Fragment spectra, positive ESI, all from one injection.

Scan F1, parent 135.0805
mz = 55.018 | height = 142 | ann = C3H3O+ (loss of C6H8)
mz = 67.055 | height = 62 | ann = C5H7+ (loss of C4H4O)
mz = 79.054 | height = 672 | ann = C6H7+ (loss of C3H4O)
mz = 81.034 | height = 70 | ann = C5H5O+ (loss of C4H6)
mz = 91.054 | height = 195 | ann = C7H7+ (loss of C2H4O)
mz = 93.070 | height = 195 | ann = C7H9+ (loss of C2H2O)
mz = 95.049 | height = 114 | ann = C6H7O+ (loss of C3H4)
mz = 100.024 | height = 29
mz = 105.070 | height = 68 | ann = C8H9+ (loss of CH2O)
mz = 107.049 | height = 466 | ann = C7H7O+ (loss of C2H4)
mz = 107.086 | height = 213 | ann = C8H11+ (loss of CO)
mz = 109.065 | height = 33 | ann = C7H9O+ (loss of C2H2)
mz = 112.045 | height = 37
mz = 113.008 | height = 30
mz = 115.055 | height = 48
mz = 117.070 | height = 162 | ann = C9H9+ (loss of H2O)
mz = 131.019 | height = 161
mz = 132.038 | height = 31
mz = 135.080 | height = 999 | ann = C9H11O+ precursor
Result: Composition C9H11O+; not identified further. (p = 1.00). tR 3.3 min.

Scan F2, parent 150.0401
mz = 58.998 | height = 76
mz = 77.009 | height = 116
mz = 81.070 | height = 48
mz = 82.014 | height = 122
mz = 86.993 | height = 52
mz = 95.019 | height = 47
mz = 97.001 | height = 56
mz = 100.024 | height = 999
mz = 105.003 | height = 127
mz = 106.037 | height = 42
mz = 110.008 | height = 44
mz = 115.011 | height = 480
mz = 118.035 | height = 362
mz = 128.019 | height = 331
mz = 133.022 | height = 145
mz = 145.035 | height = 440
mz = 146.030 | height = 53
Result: Not annotated. tR 3.4 min.

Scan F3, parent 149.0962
mz = 55.018 | height = 161 | ann = C3H3O+ (loss of C7H10)
mz = 55.055 | height = 57 | ann = C4H7+ (loss of C6H6O)
mz = 57.034 | height = 73 | ann = C3H5O+ (loss of C7H8)
mz = 67.055 | height = 70 | ann = C5H7+ (loss of C5H6O)
mz = 79.054 | height = 449 | ann = C6H7+ (loss of C4H6O)
mz = 81.034 | height = 84 | ann = C5H5O+ (loss of C5H8)
mz = 81.070 | height = 132 | ann = C6H9+ (loss of C4H4O)
mz = 91.054 | height = 305 | ann = C7H7+ (loss of C3H6O)
mz = 93.070 | height = 639 | ann = C7H9+ (loss of C3H4O)
mz = 95.049 | height = 93 | ann = C6H7O+ (loss of C4H6)
mz = 100.024 | height = 49
mz = 103.054 | height = 111 | ann = C8H7+ (loss of C2H6O)
mz = 105.033 | height = 126 | ann = C7H5O+ (loss of C3H8)
mz = 105.070 | height = 207 | ann = C8H9+ (loss of C2H4O)
mz = 107.049 | height = 275 | ann = C7H7O+ (loss of C3H6)
mz = 107.086 | height = 251 | ann = C8H11+ (loss of C2H2O)
mz = 121.028 | height = 75
mz = 121.065 | height = 255 | ann = C8H9O+ (loss of C2H4)
mz = 121.101 | height = 171 | ann = C9H13+ (loss of CO)
mz = 131.086 | height = 254
mz = 145.035 | height = 89
mz = 149.096 | height = 999 | ann = C10H13O+ precursor
Result: Composition C10H13O+; not identified further. (p = 1.00). tR 3.5 min.

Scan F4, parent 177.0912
mz = 55.018 | height = 131 | ann = C3H3O+ (loss of C8H10O)
mz = 67.055 | height = 107 | ann = C5H7+ (loss of C6H6O2)
mz = 79.054 | height = 240 | ann = C6H7+ (loss of C5H6O2)
mz = 81.034 | height = 218 | ann = C5H5O+ (loss of C6H8O)
mz = 81.070 | height = 129 | ann = C6H9+ (loss of C5H4O2)
mz = 91.054 | height = 334 | ann = C7H7+ (loss of C4H6O2)
mz = 93.070 | height = 303 | ann = C7H9+ (loss of C4H4O2)
mz = 95.049 | height = 170 | ann = C6H7O+ (loss of C5H6O)
mz = 105.003 | height = 108
mz = 105.070 | height = 222 | ann = C8H9+ (loss of C3H4O2)
mz = 107.049 | height = 192 | ann = C7H7O+ (loss of C4H6O)
mz = 107.086 | height = 176 | ann = C8H11+ (loss of C3H2O2)
mz = 117.070 | height = 449 | ann = C9H9+ (loss of C2H4O2)
mz = 121.065 | height = 179 | ann = C8H9O+ (loss of C3H4O)
mz = 131.019 | height = 232
mz = 131.086 | height = 708
mz = 133.065 | height = 279 | ann = C9H9O+ (loss of C2H4O)
mz = 135.080 | height = 228 | ann = C9H11O+ (loss of C2H2O)
mz = 149.096 | height = 412 | ann = C10H13O+ (loss of CO)
mz = 154.034 | height = 136
mz = 159.081 | height = 472 | ann = C11H11O+ (loss of H2O)
mz = 177.091 | height = 999 | ann = C11H13O2+ precursor
Result: Composition C11H13O2+; not identified further. (p = 1.00). tR 3.5 min.

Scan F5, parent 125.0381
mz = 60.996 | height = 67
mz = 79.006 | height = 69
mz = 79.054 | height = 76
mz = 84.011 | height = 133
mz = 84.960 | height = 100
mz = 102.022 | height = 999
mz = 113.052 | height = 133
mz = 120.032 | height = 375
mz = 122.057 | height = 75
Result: Not annotated. tR 3.5 min.

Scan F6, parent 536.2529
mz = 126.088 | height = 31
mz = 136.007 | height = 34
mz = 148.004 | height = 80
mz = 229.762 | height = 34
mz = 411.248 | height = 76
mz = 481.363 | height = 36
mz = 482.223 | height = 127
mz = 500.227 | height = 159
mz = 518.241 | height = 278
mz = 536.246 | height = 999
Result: Unknown. tR 3.6 min.

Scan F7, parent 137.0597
mz = 55.018 | height = 114 | ann = C3H3O+ (loss of C5H6O)
mz = 57.034 | height = 41 | ann = C3H5O+ (loss of C5H4O)
mz = 67.055 | height = 364 | ann = C5H7+ (loss of C3H2O2)
mz = 69.034 | height = 56 | ann = C4H5O+ (loss of C4H4O)
mz = 69.070 | height = 83
mz = 79.054 | height = 420 | ann = C6H7+ (loss of C2H2O2)
mz = 81.034 | height = 444 | ann = C5H5O+ (loss of C3H4O)
mz = 81.070 | height = 999 | ann = C6H9+ (loss of C2O2)
mz = 91.054 | height = 372 | ann = C7H7+ (loss of CH2O2)
mz = 93.070 | height = 283 | ann = C7H9+ (loss of CO2)
mz = 95.049 | height = 204 | ann = C6H7O+ (loss of C2H2O)
mz = 95.086 | height = 225
mz = 109.065 | height = 938 | ann = C7H9O+ (loss of CO)
mz = 109.101 | height = 131
mz = 119.049 | height = 88 | ann = C8H7O+ (loss of H2O)
mz = 119.086 | height = 134
mz = 137.060 | height = 542 | ann = C8H9O2+ precursor
Result: Composition C8H9O2+; not identified further. (p = 1.00). tR 4.0 min.

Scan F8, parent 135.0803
mz = 55.018 | height = 251 | ann = C3H3O+ (loss of C6H8)
mz = 67.055 | height = 13 | ann = C5H7+ (loss of C4H4O)
mz = 79.054 | height = 219 | ann = C6H7+ (loss of C3H4O)
mz = 91.054 | height = 51 | ann = C7H7+ (loss of C2H4O)
mz = 93.070 | height = 89 | ann = C7H9+ (loss of C2H2O)
mz = 95.049 | height = 12 | ann = C6H7O+ (loss of C3H4)
mz = 105.070 | height = 12 | ann = C8H9+ (loss of CH2O)
mz = 107.049 | height = 26 | ann = C7H7O+ (loss of C2H4)
mz = 107.086 | height = 106 | ann = C8H11+ (loss of CO)
mz = 117.070 | height = 51 | ann = C9H9+ (loss of H2O)
mz = 135.080 | height = 999 | ann = C9H11O+ precursor
Result: Composition C9H11O+; not identified further. (p = 0.99). tR 4.1 min.

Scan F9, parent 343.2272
mz = 67.055 | height = 197 | ann = C5H7+
mz = 79.054 | height = 262 | ann = C6H7+
mz = 81.070 | height = 301 | ann = C6H9+
mz = 91.054 | height = 242 | ann = C7H7+
mz = 93.070 | height = 282 | ann = C7H9+
mz = 95.049 | height = 225 | ann = C6H7O+
mz = 95.085 | height = 197 | ann = C7H11+
mz = 105.070 | height = 214 | ann = C8H9+
mz = 117.070 | height = 206 | ann = C9H9+
mz = 123.080 | height = 283 | ann = C8H11O+
mz = 129.070 | height = 213 | ann = C10H9+
mz = 131.086 | height = 264
mz = 143.085 | height = 220 | ann = C11H11+
mz = 145.065 | height = 215 | ann = C10H9O+ (loss of C12H22O2)
mz = 145.101 | height = 242 | ann = C11H13+ (loss of C11H18O3)
mz = 157.101 | height = 210 | ann = C12H13+ (loss of C10H18O3)
mz = 159.080 | height = 201 | ann = C11H11O+ (loss of C11H20O2)
mz = 169.101 | height = 190 | ann = C13H13+ (loss of C9H18O3)
mz = 279.175 | height = 196 | ann = C20H23O+ (loss of C2H8O2)
mz = 297.186 | height = 244 | ann = C20H25O2+ (loss of C2H6O)
mz = 325.217 | height = 305 | ann = C22H29O2+ (loss of H2O)
mz = 343.228 | height = 999 | ann = C22H31O3+ precursor
Result: Composition C22H31O3+; not identified further. (p = 1.00). tR 4.2 min.

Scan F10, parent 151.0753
mz = 55.018 | height = 52 | ann = C3H3O+ (loss of C6H8O)
mz = 67.055 | height = 71 | ann = C5H7+ (loss of C4H4O2)
mz = 79.054 | height = 145 | ann = C6H7+ (loss of C3H4O2)
mz = 81.034 | height = 24 | ann = C5H5O+ (loss of C4H6O)
mz = 81.070 | height = 207 | ann = C6H9+ (loss of C3H2O2)
mz = 91.054 | height = 28 | ann = C7H7+ (loss of C2H4O2)
mz = 93.070 | height = 34 | ann = C7H9+ (loss of C2H2O2)
mz = 95.049 | height = 486 | ann = C6H7O+ (loss of C3H4O)
mz = 95.086 | height = 153 | ann = C7H11+ (loss of C2O2)
mz = 105.070 | height = 530 | ann = C8H9+ (loss of CH2O2)
mz = 107.049 | height = 32 | ann = C7H7O+ (loss of C2H4O)
mz = 109.065 | height = 479 | ann = C7H9O+ (loss of C2H2O)
mz = 123.080 | height = 392 | ann = C8H11O+ (loss of CO)
mz = 133.065 | height = 354 | ann = C9H9O+ (loss of H2O)
mz = 151.075 | height = 999 | ann = C9H11O2+ precursor
Result: Composition C9H11O2+; not identified further. (p = 1.00). tR 4.2 min.

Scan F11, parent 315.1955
mz = 67.055 | height = 110 | ann = C5H7+
mz = 79.054 | height = 132 | ann = C6H7+
mz = 81.070 | height = 118 | ann = C6H9+
mz = 91.054 | height = 128 | ann = C7H7+
mz = 93.070 | height = 135 | ann = C7H9+
mz = 105.070 | height = 129 | ann = C8H9+
mz = 117.070 | height = 177 | ann = C9H9+ (loss of C11H18O3)
mz = 119.085 | height = 98 | ann = C9H11+ (loss of C11H16O3)
mz = 121.065 | height = 137 | ann = C8H9O+ (loss of C12H18O2)
mz = 129.070 | height = 155 | ann = C10H9+ (loss of C10H18O3)
mz = 131.086 | height = 142
mz = 143.086 | height = 122 | ann = C11H11+ (loss of C9H16O3)
mz = 145.065 | height = 153 | ann = C10H9O+ (loss of C10H18O2)
mz = 145.101 | height = 102 | ann = C11H13+ (loss of C9H14O3)
mz = 157.101 | height = 161 | ann = C12H13+ (loss of C8H14O3)
mz = 159.080 | height = 144 | ann = C11H11O+ (loss of C9H16O2)
mz = 181.101 | height = 112 | ann = C14H13+ (loss of C6H14O3)
mz = 185.096 | height = 255 | ann = C13H13O+ (loss of C7H14O2)
mz = 199.111 | height = 113 | ann = C14H15O+ (loss of C6H12O2)
mz = 245.117 | height = 171 | ann = C15H17O3+ (loss of C5H10)
mz = 297.185 | height = 143 | ann = C20H25O2+ (loss of H2O)
mz = 315.195 | height = 999 | ann = C20H27O3+ precursor
Result: Composition C20H27O3+; not identified further. (p = 1.00). tR 4.3 min.

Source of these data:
Source given for the study: environmental samples
Mass spectrometer: Q Exactive
Method: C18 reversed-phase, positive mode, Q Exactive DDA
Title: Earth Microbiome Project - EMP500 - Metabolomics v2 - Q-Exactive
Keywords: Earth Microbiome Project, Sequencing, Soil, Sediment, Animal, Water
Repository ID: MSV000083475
